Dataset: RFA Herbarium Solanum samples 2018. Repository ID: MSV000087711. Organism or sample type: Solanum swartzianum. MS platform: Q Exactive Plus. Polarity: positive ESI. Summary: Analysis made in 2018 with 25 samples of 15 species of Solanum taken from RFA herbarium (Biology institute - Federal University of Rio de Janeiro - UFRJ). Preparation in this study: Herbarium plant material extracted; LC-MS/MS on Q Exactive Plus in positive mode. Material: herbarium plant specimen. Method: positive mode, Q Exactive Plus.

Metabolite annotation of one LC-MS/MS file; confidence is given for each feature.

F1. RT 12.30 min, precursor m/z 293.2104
# MAJOR (above 25% of base peak)
107.0856 [C8H11+], 275.1998 [C18H27O2+ loss of H2O], 293.2101 [C18H29O3+ precursor]
# MINOR (below 25%)
67.0548 [C5H7+], 69.0703 [C5H9+], 81.0702 [C6H9+], 83.0860 [C6H11+], 93.0701 [C7H9+], 95.0493 [C6H7O+], 95.0857 [C7H11+], 97.0649 [C6H9O+], 97.1013 [C7H13+], 105.0699 [C8H9+], 109.1011 [C8H13+], 119.0853 [C9H11+], 121.1012 [C9H13+], 125.0960 [C8H13O+], 133.1008 [C10H13+], 145.1008 [C11H13+], 147.1165 [C11H15+], 149.0959 [C10H13O+], 159.1162 [C12H15+], 163.1114 [C11H15O+], 189.1118, 223.1321 [C13H19O3+ loss of C5H10], 229.1938 [C17H25+ loss of CH2O2 + H2O], 247.2051 [C17H27O+ loss of CH2O2], 257.1894 [C18H25O+ loss of 2 H2O]
Assignment: The ion is C18H29O3+. Class: Fatty Acyls.

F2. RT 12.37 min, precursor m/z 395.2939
# MAJOR (above 25% of base peak)
251.1788 [C19H23+], 395.2928 [C27H39O2+ precursor]
# MINOR (below 25%)
69.0703 [C5H9+], 73.0651 [C4H9O+], 81.0703 [C6H9+], 85.0650 [C5H9O+], 97.0649 [C6H9O+], 99.0803 [C6H11O+], 107.0853 [C8H11+], 115.0750 [C6H11O2+], 121.1008 [C9H13+], 131.0851 [C10H11+], 133.1009 [C10H13+], 145.1004 [C11H13+], 147.1162 [C11H15+], 155.0852 [C12H11+], 157.1011 [C12H13+], 159.1161 [C12H15+], 199.1475 [C15H19+], 211.1480 [C16H19+], 213.1630 [C16H21+], 253.1939 [C19H25+], 269.1896 [C19H25O+], 279.2092, 281.2259 [C21H29+], 335.2179, 359.0405, 377.2830 [C27H37O+ loss of H2O]
Assignment: The ion is C27H39O2+.

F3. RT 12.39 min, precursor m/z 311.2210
# MAJOR (above 25% of base peak)
275.1997 [C18H27O2+ loss of 2 H2O], 293.2102 [C18H29O3+ loss of H2O], 311.2209 [C18H31O4+ precursor]
# MINOR (below 25%)
67.0547 [C5H7+], 71.0861 [C5H11+], 81.0337, 81.0701 [C6H9+], 83.0859 [C6H11+], 85.0651 [C5H9O+], 95.0493 [C6H7O+], 95.0856, 97.1014 [C7H13+], 99.0807 [C6H11O+], 107.0859 [C8H11+], 109.1013 [C8H13+], 125.0960 [C8H13O+], 145.1012, 147.1164, 149.0956, 163.1113 [C11H15O+], 189.1116 [C9H17O4+], 191.1422 [C13H19O+], 193.1221 [C12H17O2+], 195.1376 [C12H19O2+], 211.1322 [C12H19O3+], 247.2043, 249.2208, 257.1902
Assignment: Ion C18H31O4+, likely [M+H]+ of C18H30O4; structure open.

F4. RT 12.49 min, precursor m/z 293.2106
# MAJOR (above 25% of base peak)
275.2000 [C18H27O2+ loss of H2O], 293.2097 [C18H29O3+ precursor]
# MINOR (below 25%)
55.0546 [C4H7+], 67.0546 [C5H7+], 81.0702 [C6H9+], 83.0855 [C6H11+], 93.0698 [C7H9+], 95.0494 [C6H7O+], 95.0855 [C7H11+], 99.0803 [C6H11O+], 107.0854 [C8H11+], 109.1016 [C8H13+], 119.0852 [C9H11+], 121.1009 [C9H13+], 125.0956 [C8H13O+], 133.1006 [C10H13+], 135.1163 [C10H15+], 145.1004 [C11H13+], 149.0956 [C10H13O+], 151.1109 [C10H15O+], 153.0911 [C9H13O2+], 163.1116 [C11H15O+], 165.1267 [C11H17O+], 189.1113, 195.1368 [C12H19O2+ loss of C6H10O], 219.1728, 223.1323 [C13H19O3+ loss of C5H10], 257.1888 [C18H25O+ loss of 2 H2O]
Assignment: The ion is C18H29O3+.

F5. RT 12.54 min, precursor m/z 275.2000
# MAJOR (above 25% of base peak)
275.1998 [C18H27O2+ precursor]
# MINOR (below 25%)
93.0699 [C7H9+], 95.0857 [C7H11+], 105.0700 [C8H9+], 107.0858 [C8H11+], 109.0645 [C7H9O+], 109.1013 [C8H13+], 119.0853 [C9H11+], 121.1011 [C9H13+], 131.0851 [C10H11+], 133.1010 [C10H13+], 135.0802 [C9H11O+], 137.0955 [C9H13O+], 145.1007 [C11H13+], 147.1164 [C11H15+], 157.1005 [C12H13+], 159.1164 [C12H15+], 161.1319 [C12H17+], 173.1321 [C13H17+], 183.1166, 185.1321 [C14H17+ loss of C4H10O2], 187.1480 [C14H19+ loss of C4H8O2], 191.1424 [C13H19O+ loss of C5H8O], 197.1322 [C15H17+ loss of C3H10O2], 199.1477 [C15H19+ loss of C3H8O2], 201.1269 [C14H17O+ loss of C4H10O], 239.1783 [C18H23+ loss of 2 H2O], 257.1892 [C18H25O+ loss of H2O]
Assignment: The ion is C18H27O2+. Class: Fatty Acyls. Co-elutes with F4, which gives this ion as a fragment: possibly formed in the source.

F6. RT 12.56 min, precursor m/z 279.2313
# MAJOR (above 25% of base peak)
67.0547 [C5H7+], 81.0702 [C6H9+], 95.0857 [C7H11+], 109.1013 [C8H13+], 121.1011 [C9H13+], 149.0232, 279.2316 [C18H31O2+ precursor]
# MINOR (below 25%)
57.0704 [C4H9+], 67.9882, 69.0703 [C5H9+], 83.0858 [C6H11+], 93.0701 [C7H9+], 97.1013 [C7H13+], 107.0857 [C8H11+], 119.0853 [C9H11+], 123.1168 [C9H15+], 127.1118 [C8H15O+], 133.1010 [C10H13+], 135.1166 [C10H15+], 137.1323 [C10H17+], 147.1167 [C11H15+], 153.1271 [C10H17O+], 161.1324 [C12H17+], 173.1322, 175.1476 [C13H19+], 179.1429 [C12H19O+], 243.2092, 261.2208 [C18H29O+ loss of H2O]
Assignment: The ion is C18H31O2+.

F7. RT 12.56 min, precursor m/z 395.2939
# MAJOR (above 25% of base peak)
251.1788 [C19H23+], 395.2931 [C27H39O2+ precursor]
# MINOR (below 25%)
67.9858, 69.0704 [C5H9+], 73.0652 [C4H9O+], 81.0702 [C6H9+], 95.0860 [C7H11+], 97.0649 [C6H9O+], 99.0807 [C6H11O+], 107.0855 [C8H11+], 109.1013 [C8H13+], 115.0752 [C6H11O2+], 121.1012 [C9H13+], 131.0851 [C10H11+], 133.1008 [C10H13+], 145.1010 [C11H13+], 147.1167 [C11H15+], 155.0851 [C12H11+], 157.1013 [C12H13+], 159.1167 [C12H15+], 181.1214 [C11H17O2+], 197.1320 [C15H17+], 211.1474 [C16H19+], 213.1637 [C16H21+], 269.1892 [C19H25O+], 279.2104 [C21H27+], 281.2256 [C21H29+], 377.2837 [C27H37O+ loss of H2O]
Assignment: The ion is C27H39O2+.

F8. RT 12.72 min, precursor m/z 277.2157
# MAJOR (above 25% of base peak)
277.2155 [C18H29O2+ precursor]
# MINOR (below 25%)
55.0548 [C4H7+], 67.0547 [C5H7+], 69.0704 [C5H9+], 79.0546 [C6H7+], 81.0702 [C6H9+], 83.0857 [C6H11+], 93.0701 [C7H9+], 95.0858 [C7H11+], 97.1012 [C7H13+], 99.0807 [C6H11O+], 105.0701 [C8H9+], 107.0856 [C8H11+], 109.1012 [C8H13+], 119.0855 [C9H11+], 121.1012 [C9H13+], 133.1010 [C10H13+], 135.1166 [C10H15+], 145.1007 [C11H13+], 147.1164 [C11H15+], 149.0231, 149.1322 [C11H17+], 159.1165 [C12H15+], 161.1321 [C12H17+], 163.1111 [C11H15O+], 163.1476 [C12H19+], 241.1944 [C18H25+ loss of 2 H2O], 259.2048 [C18H27O+ loss of H2O]
Assignment: The ion is C18H29O2+.

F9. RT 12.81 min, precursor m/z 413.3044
# MAJOR (above 25% of base peak)
251.1788 [C19H23+], 269.1893 [C19H25O+], 413.3039 [C27H41O3+ precursor]
# MINOR (below 25%)
67.9305, 69.0703 [C5H9+], 83.0496 [C5H7O+], 97.0651 [C6H9O+], 106.0713, 107.0856 [C8H11+], 109.0649 [C7H9O+], 109.1015 [C8H13+], 115.0754 [C6H11O2+], 121.0044, 121.1009 [C9H13+], 125.0960 [C8H13O+], 127.1111 [C8H15O+], 133.1017 [C10H13+], 135.1166 [C10H15+], 147.1166 [C11H15+], 157.1001 [C12H13+], 159.1170 [C12H15+], 173.0960 [C12H13O+], 213.1631 [C16H21+], 277.2198, 281.2245, 299.2363 [C21H31O+], 377.2805, 395.2934 [C27H39O2+ loss of H2O]
Assignment: The ion is C27H41O3+.

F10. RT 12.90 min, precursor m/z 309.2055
# MAJOR (above 25% of base peak)
113.0597 [C6H9O2+], 291.1946 [C18H27O3+ loss of H2O]
# MINOR (below 25%)
57.0340, 85.0651 [C5H9O+], 95.0494 [C6H7O+], 109.0649 [C7H9O+], 135.0804 [C9H11O+], 217.1582 [C15H21O+ loss of C3H8O3], 273.1841 [C18H25O2+ loss of 2 H2O], 309.2047 [C18H29O4+ precursor]
Assignment: The ion is C18H29O4+.
Chance of each structure for C18H28O4 [M+H]+: 9-L1-PhytoP (LMFA02030005), CCC1=C(C=CC(O)CCCCCCCC(=O)O)CCC1=O: 0.11 | not listed: 0.89

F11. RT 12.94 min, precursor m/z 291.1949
# MAJOR (above 25% of base peak)
135.0802 [C9H11O+], 273.1842 [C18H25O2+ loss of H2O], 291.1944 [C18H27O3+ precursor]
# MINOR (below 25%)
57.0339 [C3H5O+], 81.0701 [C6H9+], 93.0700 [C7H9+], 95.0855 [C7H11+], 105.0699 [C8H9+], 107.0852 [C8H11+], 109.0648 [C7H9O+], 117.0697 [C9H9+], 119.0854 [C9H11+], 121.1009 [C9H13+], 131.0851 [C10H11+], 133.1012 [C10H13+], 135.1159 [C10H15+], 145.1005 [C11H13+], 147.0796 [C10H11O+], 149.0955 [C10H13O+], 157.1004 [C12H13+], 159.1160 [C12H15+], 161.0957 [C11H13O+], 171.1165 [C13H15+], 199.1465, 217.1581 [C15H21O+ loss of C3H6O2], 219.1371 [C14H19O2+ loss of C4H8O], 245.1901 [C17H25O+ loss of CH2O2], 255.1740 [C18H23O+ loss of 2 H2O]
Assignment: The ion is C18H27O3+.

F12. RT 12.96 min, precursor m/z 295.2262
# MAJOR (above 25% of base peak)
277.2155 [C18H29O2+ loss of H2O], 295.2258 [C18H31O3+ precursor]
# MINOR (below 25%)
67.0548 [C5H7+], 68.0373, 71.0860 [C5H11+], 81.0701 [C6H9+], 83.0858 [C6H11+], 85.0653 [C5H9O+], 93.0702 [C7H9+], 95.0857 [C7H11+], 97.1012 [C7H13+], 99.0807 [C6H11O+], 107.0855 [C8H11+], 109.1012 [C8H13+], 121.1011 [C9H13+], 123.1164 [C9H15+], 125.0960 [C8H13O+], 133.1009 [C10H13+], 135.1166 [C10H15+], 137.0958 [C9H13O+], 139.1111 [C9H15O+], 149.1321 [C11H17+], 151.1115 [C10H15O+], 161.1322 [C12H17+], 163.1112 [C11H15O+], 179.1426 [C12H19O+], 189.1118, 259.2050 [C18H27O+ loss of 2 H2O]
Assignment: The ion is C18H31O3+.

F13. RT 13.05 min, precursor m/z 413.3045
# MAJOR (above 25% of base peak)
251.1786 [C19H23+], 269.1891 [C19H25O+], 413.3041 [C27H41O3+ precursor]
# MINOR (below 25%)
69.0704 [C5H9+], 73.0652, 81.0701 [C6H9+], 95.0858, 97.0649 [C6H9O+], 99.0804, 107.0855 [C8H11+], 109.1012 [C8H13+], 115.0753 [C6H11O2+], 121.1012 [C9H13+], 125.0960 [C8H13O+], 127.1118 [C8H15O+], 133.1007, 145.1008, 147.1165 [C11H15+], 159.1168 [C12H15+], 173.0959 [C12H13O+], 213.1629, 227.1792 [C17H23+], 241.1953, 281.2251 [C21H29+], 299.2369 [C21H31O+], 377.2841 [C27H37O+ loss of 2 H2O], 395.2928
Assignment: The ion is C27H41O3+.

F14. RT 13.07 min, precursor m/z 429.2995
# MAJOR (above 25% of base peak)
125.0960 [C8H13O+], 175.1116 [C12H15O+], 267.1740 [C19H23O+], 285.1843 [C19H25O2+], 429.2997 [C27H41O4+ precursor]
# MINOR (below 25%)
67.8814, 69.0701 [C5H9+], 81.0701 [C6H9+], 95.0859, 107.0858 [C8H11+], 109.1012, 115.0754 [C6H11O2+], 121.0647, 121.1014 [C9H13+], 127.1118 [C8H15O+], 142.0043, 145.1008, 193.7969, 239.1788 [C18H23+], 249.1635, 257.1891 [C18H25O+], 297.2234, 393.2773 [C27H37O2+ loss of 2 H2O], 411.2864
Assignment: The ion is C27H41O4+.

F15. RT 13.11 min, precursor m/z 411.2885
# MAJOR (above 25% of base peak)
411.2879 [C27H39O3+ precursor]
# MINOR (below 25%)
57.9714, 69.0702 [C5H9+], 83.0494 [C5H7O+], 83.0604, 95.0855 [C7H11+], 97.0648 [C6H9O+], 107.0856 [C8H11+], 173.0964 [C12H13O+], 235.2179, 239.1794 [C18H23+], 267.1739 [C19H23O+], 297.2211 [C21H29O+], 375.0526, 393.2785 [C27H37O2+ loss of H2O]
Assignment: The ion is C27H39O3+.

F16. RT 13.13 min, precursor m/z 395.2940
# MAJOR (above 25% of base peak)
251.1789 [C19H23+], 395.2923 [C27H39O2+ precursor]
# MINOR (below 25%)
69.0703 [C5H9+], 73.0650 [C4H9O+], 81.0703 [C6H9+], 83.0605, 95.0858 [C7H11+], 97.0650 [C6H9O+], 99.0807 [C6H11O+], 107.0852 [C8H11+], 109.1011 [C8H13+], 115.0752 [C6H11O2+], 121.1008 [C9H13+], 131.0851 [C10H11+], 145.1004 [C11H13+], 147.1161 [C11H15+], 155.0852 [C12H11+], 157.1010 [C12H13+], 159.1162 [C12H15+], 171.1159 [C13H15+], 183.1155, 185.1320 [C14H17+], 211.1464, 213.1630 [C16H21+], 269.1897 [C19H25O+], 279.2094, 281.2255 [C21H29+], 377.2831 [C27H37O+ loss of H2O]
Assignment: The ion is C27H39O2+.

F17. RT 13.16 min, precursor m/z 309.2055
# MAJOR (above 25% of base peak)
291.1947 [C18H27O3+ loss of H2O]
# MINOR (below 25%)
81.0703 [C6H9+], 85.0652, 95.0858, 97.0650, 111.0440 [C6H7O2+], 119.0857 [C9H11+], 121.1011, 145.1010, 147.0799 [C10H11O+], 149.0959, 163.1113 [C11H15O+], 181.1226 [C11H17O2+], 191.1058 [C12H15O2+], 227.1275 [C12H19O4+ loss of C6H10], 245.1901, 263.1995 [C17H27O2+ loss of CH2O2], 273.1842 [C18H25O2+ loss of 2 H2O], 309.2055 [C18H29O4+ precursor]
Assignment: The ion is C18H29O4+.

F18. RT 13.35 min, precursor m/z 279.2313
# MAJOR (above 25% of base peak)
81.0702 [C6H9+], 95.0857 [C7H11+], 233.1894 [C16H25O+ loss of C2H6O], 251.1999 [C16H27O2+ loss of C2H4], 279.2310 [C18H31O2+ precursor]
# MINOR (below 25%)
67.0547 [C5H7+], 69.0703 [C5H9+], 71.0859 [C5H11+], 85.1015 [C6H13+], 99.0806 [C6H11O+], 109.1012 [C8H13+], 111.0440 [C6H7O2+], 113.0961 [C7H13O+], 121.1009 [C9H13+], 123.1167 [C9H15+], 125.0596 [C7H9O2+], 133.1008 [C10H13+], 135.1167 [C10H15+], 137.1323 [C10H17+], 147.1164 [C11H15+], 149.1320 [C11H17+], 163.1113 [C11H15O+], 177.1270 [C12H17O+], 181.1219 [C11H17O2+ loss of C7H14], 195.1375 [C12H19O2+ loss of C6H12], 205.1946 [C15H25+ loss of C3H6O2], 209.1534 [C13H21O2+ loss of C5H10], 215.1790 [C16H23+ loss of C2H8O2]
Assignment: The ion is C18H31O2+.

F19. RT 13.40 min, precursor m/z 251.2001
# MAJOR (above 25% of base peak)
95.0856 [C7H11+], 109.1015 [C8H13+], 233.1895 [C16H25O+ loss of H2O], 251.2005 [C16H27O2+ precursor]
# MINOR (below 25%)
57.0703 [C4H9+], 59.0496 [C3H7O+], 69.0703 [C5H9+], 81.0701 [C6H9+], 83.0857 [C6H11+], 85.1015 [C6H13+], 98.9840, 107.0853 [C8H11+], 111.0442 [C6H7O2+], 113.0962 [C7H13O+], 121.1012 [C9H13+], 123.0805 [C8H11O+], 123.1165 [C9H15+], 125.0596 [C7H9O2+], 127.0756 [C7H11O2+], 145.0647, 149.1321 [C11H17+], 163.1114 [C11H15O+ loss of C5H12O], 177.0723, 177.1268 [C12H17O+ loss of C4H10O], 181.1215 [C11H17O2+ loss of C5H10], 195.1369 [C12H19O2+ loss of C4H8], 205.1942 [C15H25+ loss of CH2O2], 215.1785 [C16H23+ loss of 2 H2O]
Assignment: Ion C16H27O2+, likely [M+H]+ of C16H26O2; structure open.
Chance of each structure for C16H26O2 [M+H]+: Sclareolide, CC1(C)CCCC2(C)C1CCC1(C)OC(=O)CC12: 0.28 | 6-hexyl-3,6-dimethyl-4,5,7,7a-tetrahydro-1-benzofuran-2-one, CCCCCCC1(C)CCC2=C(C)C(=O)OC2C1: 0.08 | 4-[(E)-4,8,8-trimethylnon-3-enyl]-2H-furan-5-one, CC(=CCCC1=CCOC1=O)CCCC(C)(C)C: 0.03 | not listed: 0.61

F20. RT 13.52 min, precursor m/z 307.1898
# MAJOR (above 25% of base peak)
289.1790 [C18H25O3+ loss of H2O]
# MINOR (below 25%)
55.0546, 67.0546, 71.0860, 81.0703 [C6H9+], 93.0701 [C7H9+], 95.0857, 97.1012, 107.0855 [C8H11+], 109.0284 [C6H5O2+], 109.0649 [C7H9O+], 109.1012 [C8H13+], 119.0855 [C9H11+], 125.0961 [C8H13O+], 133.1007 [C10H13+], 135.0801 [C9H11O+], 159.0798 [C11H11O+], 161.0959 [C11H13O+], 163.0750 [C10H11O2+], 179.1063 [C11H15O2+], 189.0905, 189.1113, 207.1010 [C12H15O3+], 225.1107, 243.1735 [C17H23O+ loss of CH2O2 + H2O], 261.1852 [C17H25O2+ loss of CH2O2], 271.1683 [C18H23O2+ loss of 2 H2O], 307.1884 [C18H27O4+ precursor]
Assignment: The ion is C18H27O4+.

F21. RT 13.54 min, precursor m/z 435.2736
# MAJOR (above 25% of base peak)
147.0437 [C9H7O2+], 253.2156 [C16H29O2+]
# MINOR (below 25%)
57.0703, 69.0704 [C5H9+], 81.0700 [C6H9+], 83.0858 [C6H11+], 95.0855 [C7H11+], 97.1013 [C7H13+], 109.1010 [C8H13+], 111.1170 [C8H15+], 121.1008 [C9H13+], 125.1319, 133.1005, 135.1165 [C10H15+], 147.1163, 153.1270, 165.0542 [C9H9O3+], 165.1272, 217.1948 [C16H25+], 235.2045 [C16H27O+], 271.2258 [C16H31O3+], 327.1365, 363.1128, 399.0918, 417.2629
Assignment: The ion is C25H39O6+.

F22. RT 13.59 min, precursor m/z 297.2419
# MAJOR (above 25% of base peak)
279.2309 [C18H31O2+ loss of H2O], 297.2415 [C18H33O3+ precursor]
# MINOR (below 25%)
55.0548, 67.0548 [C5H7+], 69.0703 [C5H9+], 81.0702 [C6H9+], 83.0859 [C6H11+], 93.0700, 95.0857 [C7H11+], 97.1011 [C7H13+], 107.0859 [C8H11+], 109.1014 [C8H13+], 121.1011 [C9H13+], 123.1166 [C9H15+], 125.0958 [C8H13O+], 135.1163 [C10H15+], 137.1320 [C10H17+], 139.1113 [C9H15O+], 147.1163, 149.1320 [C11H17+], 153.1267 [C10H17O+], 173.1317, 187.1473, 189.1113, 209.1527, 243.2111 [C18H27+ loss of 3 H2O], 261.2205 [C18H29O+ loss of 2 H2O], 279.1958
Assignment: The ion is C18H33O3+.
